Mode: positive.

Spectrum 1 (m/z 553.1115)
553.1120 999 precursor
551.3235 10
536.1033 18
535.1011 29 C19H17ClFN10O6+ (H2O lost)
522.0856 17
521.0853 43 C18H15ClFN10O6+ (CH4O lost)
518.3203 17
464.2379 17
428.0750 12
427.0765 36
424.2055 12
402.0993 15
401.0959 82
337.2650 14
284.0567 25
185.0575 21
184.0538 455 C6H12ClFNO2+
124.9749 17
104.0790 42
86.0667 13
Annotation: C19H19ClFN10O7+ fits the precursor and fragments; [M+H]+ of C19H18ClFN10O7. Structure not assigned. It comes off at 4.3 min.

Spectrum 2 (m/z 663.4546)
663.4542 109 precursor
609.3989 27
608.3933 139
607.3911 323 C38H56O4P+ (C4H8 lost)
553.3352 57
552.3309 280
551.3275 685 C34H48O4P+
497.2689 43
496.2672 326
495.2633 999
440.2030 100
439.1991 322
384.1370 23
383.1330 72
352.3852 35
Annotation: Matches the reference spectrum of Tris(2,4-di-tert-butylphenyl)phosphate. Formula C42H63O4P, ion [M+H]+, structure CC(C)(C)c1ccc(OP(=O)(Oc2ccc(C(C)(C)C)cc2C(C)(C)C)Oc2ccc(C(C)(C)C)cc2C(C)(C)C)c(C(C)(C)C)c1. Compound class: Organic phosphoric acids and derivatives. It comes off at 8.3 min.

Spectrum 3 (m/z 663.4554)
663.4536 113 precursor
609.4000 26
608.3940 155
607.3909 343 C38H56O4P+ (C4H8 lost)
553.3336 41
552.3298 253
551.3278 627 C34H48O4P+
497.2703 61
496.2665 321
495.2629 999
440.2016 76
439.1988 301
383.1337 63
Annotation: [M+H]+, C42H63O4P, CC(C)(C)c1ccc(OP(=O)(Oc2ccc(C(C)(C)C)cc2C(C)(C)C)Oc2ccc(C(C)(C)C)cc2C(C)(C)C)c(C(C)(C)C)c1, Tris(2,4-di-tert-butylphenyl)phosphate [level 2]. It comes off at 8.3 min.

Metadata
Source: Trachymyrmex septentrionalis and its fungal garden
Instrument: impact HD
Study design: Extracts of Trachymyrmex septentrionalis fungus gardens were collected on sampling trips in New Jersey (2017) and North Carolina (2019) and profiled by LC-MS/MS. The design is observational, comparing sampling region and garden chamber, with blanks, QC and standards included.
Sample: latitude and longitude as deposited: 34.59 N, 78.45 W; extract: dichloromethane:methanol 2:1; material: fungus garden
Project: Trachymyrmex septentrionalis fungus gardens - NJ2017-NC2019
